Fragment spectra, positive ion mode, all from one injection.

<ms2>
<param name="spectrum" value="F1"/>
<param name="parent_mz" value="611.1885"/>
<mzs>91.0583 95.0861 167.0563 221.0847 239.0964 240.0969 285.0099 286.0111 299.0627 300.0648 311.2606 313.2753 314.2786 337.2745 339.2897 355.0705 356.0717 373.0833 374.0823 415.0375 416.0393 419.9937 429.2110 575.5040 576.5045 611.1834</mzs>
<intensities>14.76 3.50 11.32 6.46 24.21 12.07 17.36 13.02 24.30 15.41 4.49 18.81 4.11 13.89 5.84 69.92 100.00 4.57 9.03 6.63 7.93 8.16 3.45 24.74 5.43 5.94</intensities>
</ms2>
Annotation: No confident match or formula. Retention 1348 s. Energy setting: 25.

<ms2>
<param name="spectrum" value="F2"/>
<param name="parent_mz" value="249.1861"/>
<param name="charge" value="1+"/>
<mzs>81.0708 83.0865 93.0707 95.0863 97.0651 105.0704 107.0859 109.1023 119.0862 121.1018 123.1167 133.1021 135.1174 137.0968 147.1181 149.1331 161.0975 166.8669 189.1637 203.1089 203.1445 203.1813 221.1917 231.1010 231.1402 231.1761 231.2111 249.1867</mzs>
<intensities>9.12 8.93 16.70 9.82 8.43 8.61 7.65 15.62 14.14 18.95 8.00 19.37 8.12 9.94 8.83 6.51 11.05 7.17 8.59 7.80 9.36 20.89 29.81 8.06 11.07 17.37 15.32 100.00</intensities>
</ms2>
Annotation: Ion formula C16H25O2+; adduct and structure open. Retention 1367 s. Energy setting: 25.
Peaks: 249.1867 C16H25O2+ (precursor) | 231.1761 C16H23O+ loss of H2O | 221.1917 C15H25O+ loss of CO | 203.1813 C15H23+ loss of CH2O2 | 203.1445 C14H19O+ loss of C2H6O | 161.0975 C11H13O+ loss of C5H12O | 149.1331 C11H17+ | 147.1181 C11H15+ | 137.0968 C9H13O+ | 135.1174 C10H15+ | 133.1021 C10H13+ | 119.0862 C9H11+ | 109.1023 C8H13+ | 107.0859 C8H11+ | 105.0704 C8H9+ | 97.0651 C6H9O+ | 95.0863 C7H11+ | 93.0707 C7H9+ | 83.0865 C6H11+ | 81.0708 C6H9+

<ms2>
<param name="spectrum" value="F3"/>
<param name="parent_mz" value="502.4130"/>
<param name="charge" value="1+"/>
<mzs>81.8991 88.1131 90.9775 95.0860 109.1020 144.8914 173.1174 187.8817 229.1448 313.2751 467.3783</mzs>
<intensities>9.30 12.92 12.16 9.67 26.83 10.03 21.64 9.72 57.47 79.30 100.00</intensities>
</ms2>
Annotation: Tentative composition C28H56NO6+. Retention 1372 s. Energy setting: 25.
Peaks: 467.3783 C28H51O5+ loss of H2O + NH3 | 313.2751 C19H37O3+ | 229.1448 C12H21O4+ | 109.1020 C8H13+ | 95.0860 C7H11+

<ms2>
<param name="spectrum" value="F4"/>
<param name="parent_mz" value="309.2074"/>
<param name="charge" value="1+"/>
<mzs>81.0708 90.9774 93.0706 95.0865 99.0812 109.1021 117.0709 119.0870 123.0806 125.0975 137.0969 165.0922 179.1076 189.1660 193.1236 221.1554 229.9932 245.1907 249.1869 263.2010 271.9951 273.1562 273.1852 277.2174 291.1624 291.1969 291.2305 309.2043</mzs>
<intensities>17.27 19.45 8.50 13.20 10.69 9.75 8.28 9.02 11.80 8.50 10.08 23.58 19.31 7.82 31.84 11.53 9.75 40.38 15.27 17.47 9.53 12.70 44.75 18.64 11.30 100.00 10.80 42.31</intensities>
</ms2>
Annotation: Ion formula C18H29O4+; adduct and structure open. Retention 1391 s. Energy setting: 25.
Peaks: 291.1969 C18H27O3+ loss of H2O | 249.1869 C16H25O2+ loss of C2H4O2 | 221.1554 C14H21O2+ loss of C4H8O2 | 193.1236 C12H17O2+ | 189.1660 C14H21+ | 179.1076 C11H15O2+ | 165.0922 C10H13O2+ | 137.0969 C9H13O+ | 125.0975 C8H13O+ | 123.0806 C8H11O+ | 119.0870 C9H11+ | 117.0709 C9H9+ | 109.1021 C8H13+ | 99.0812 C6H11O+ | 95.0865 C7H11+ | 93.0706 C7H9+ | 81.0708 C6H9+

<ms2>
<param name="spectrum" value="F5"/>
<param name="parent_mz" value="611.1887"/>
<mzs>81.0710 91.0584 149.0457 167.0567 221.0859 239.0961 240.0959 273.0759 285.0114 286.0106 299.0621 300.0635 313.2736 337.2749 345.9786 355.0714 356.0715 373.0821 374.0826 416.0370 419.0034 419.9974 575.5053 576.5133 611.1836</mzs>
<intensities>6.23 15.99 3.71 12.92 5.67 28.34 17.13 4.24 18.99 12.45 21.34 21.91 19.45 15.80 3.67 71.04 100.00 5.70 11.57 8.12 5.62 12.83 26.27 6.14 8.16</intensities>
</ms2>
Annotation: No confident match or formula. Retention 1399 s. Energy setting: 25.

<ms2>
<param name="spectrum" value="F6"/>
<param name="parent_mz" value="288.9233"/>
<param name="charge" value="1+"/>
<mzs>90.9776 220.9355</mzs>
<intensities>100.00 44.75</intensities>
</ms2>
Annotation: No annotation. Retention 1403 s. Energy setting: 25.

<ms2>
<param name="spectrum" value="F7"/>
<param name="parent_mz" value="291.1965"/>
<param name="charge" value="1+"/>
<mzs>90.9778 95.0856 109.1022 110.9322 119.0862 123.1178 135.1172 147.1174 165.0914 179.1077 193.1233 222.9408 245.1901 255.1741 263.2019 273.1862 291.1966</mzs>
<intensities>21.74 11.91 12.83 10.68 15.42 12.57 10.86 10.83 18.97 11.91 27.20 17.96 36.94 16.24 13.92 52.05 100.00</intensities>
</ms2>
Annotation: Ion formula C18H27O3+; adduct and structure open. Retention 1408 s. Energy setting: 25.
Peaks: 291.1966 C18H27O3+ (precursor) | 273.1862 C18H25O2+ loss of H2O | 263.2019 C17H27O2+ loss of CO | 193.1233 C12H17O2+ loss of C6H10O | 179.1077 C11H15O2+ | 147.1174 C11H15+ | 135.1172 C10H15+ | 123.1178 C9H15+ | 119.0862 C9H11+ | 109.1022 C8H13+ | 95.0856 C7H11+

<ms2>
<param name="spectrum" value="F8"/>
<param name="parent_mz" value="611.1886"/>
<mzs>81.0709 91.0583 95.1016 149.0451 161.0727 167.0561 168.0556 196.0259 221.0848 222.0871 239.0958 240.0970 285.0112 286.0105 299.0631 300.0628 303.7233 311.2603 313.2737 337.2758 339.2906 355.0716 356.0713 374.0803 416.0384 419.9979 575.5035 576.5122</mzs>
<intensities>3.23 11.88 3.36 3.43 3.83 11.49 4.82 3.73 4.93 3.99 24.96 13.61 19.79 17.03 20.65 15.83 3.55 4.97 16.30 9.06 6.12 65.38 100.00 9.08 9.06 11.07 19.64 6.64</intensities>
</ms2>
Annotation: Unassigned. Retention 1420 s. Energy setting: 25.

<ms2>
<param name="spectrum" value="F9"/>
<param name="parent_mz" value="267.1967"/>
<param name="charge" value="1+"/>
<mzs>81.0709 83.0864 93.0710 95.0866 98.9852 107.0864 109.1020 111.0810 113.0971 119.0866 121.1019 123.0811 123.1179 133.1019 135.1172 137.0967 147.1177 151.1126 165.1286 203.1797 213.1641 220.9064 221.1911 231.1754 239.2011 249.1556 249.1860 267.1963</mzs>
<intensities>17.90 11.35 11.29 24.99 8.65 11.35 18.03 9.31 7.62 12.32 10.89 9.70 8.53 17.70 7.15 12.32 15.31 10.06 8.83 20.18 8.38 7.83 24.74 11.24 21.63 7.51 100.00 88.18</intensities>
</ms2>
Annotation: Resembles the [M+H-2H2O]+ spectrum of FA 18:2;O3 (m/z 293.2111); the precursor differs by -C2H2. (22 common, 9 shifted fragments) Ion formula C16H27O3+. Treat the relationship as a lead only. Retention 1420 s. Energy setting: 25.
Peaks: 267.1963 C16H27O3+ (precursor) | 249.1860 C16H25O2+ loss of H2O | 231.1754 C16H23O+ loss of 2 H2O | 221.1911 C15H25O+ loss of CH2O2 | 151.1126 C10H15O+ | 147.1177 C11H15+ | 137.0967 C9H13O+ | 135.1172 C10H15+ | 133.1019 C10H13+ | 123.1179 C9H15+ | 123.0811 C8H11O+ | 119.0866 C9H11+ | 111.0810 C7H11O+ | 109.1020 C8H13+ | 107.0864 C8H11+ | 95.0866 C7H11+ | 93.0710 C7H9+ | 83.0864 C6H11+ | 81.0709 C6H9+

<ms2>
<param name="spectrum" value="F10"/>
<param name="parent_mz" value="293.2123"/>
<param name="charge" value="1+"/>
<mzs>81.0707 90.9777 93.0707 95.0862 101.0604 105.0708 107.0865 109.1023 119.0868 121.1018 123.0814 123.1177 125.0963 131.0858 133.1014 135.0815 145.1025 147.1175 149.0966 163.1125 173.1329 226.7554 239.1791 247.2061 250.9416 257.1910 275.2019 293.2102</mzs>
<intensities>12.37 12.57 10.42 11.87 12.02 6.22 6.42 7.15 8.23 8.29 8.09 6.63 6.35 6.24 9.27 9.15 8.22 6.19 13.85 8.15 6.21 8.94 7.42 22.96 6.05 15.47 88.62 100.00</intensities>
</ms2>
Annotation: C18H28O3, [M+H]+: 8-[3-oxo-2-[(E)-pent-2-enyl]cyclopenten-1-yl]octanoic acid or an isomer (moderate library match). CCC=CCC1=C(CCCCCCCC(=O)O)CCC1=O. Compound class: Fatty Acyls. Retention 1430 s. Energy setting: 25.
Peaks: 293.2102 C18H29O3+ (precursor) | 275.2019 C18H27O2+ loss of H2O | 173.1329 C13H17+ | 163.1125 C11H15O+ | 147.1175 C11H15+ | 145.1025 C11H13+ | 135.0815 C9H11O+ | 133.1014 C10H13+ | 131.0858 C10H11+ | 123.0814 C8H11O+ | 119.0868 C9H11+ | 107.0865 C8H11+ | 105.0708 C8H9+ | 95.0862 C7H11+ | 93.0707 C7H9+ | 81.0707 C6H9+

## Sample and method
Mass spectrometer: Thermo Q Exactive Plus Orbitrap
Run type: pooled QC
Method: positive mode, reversed phase C18
Run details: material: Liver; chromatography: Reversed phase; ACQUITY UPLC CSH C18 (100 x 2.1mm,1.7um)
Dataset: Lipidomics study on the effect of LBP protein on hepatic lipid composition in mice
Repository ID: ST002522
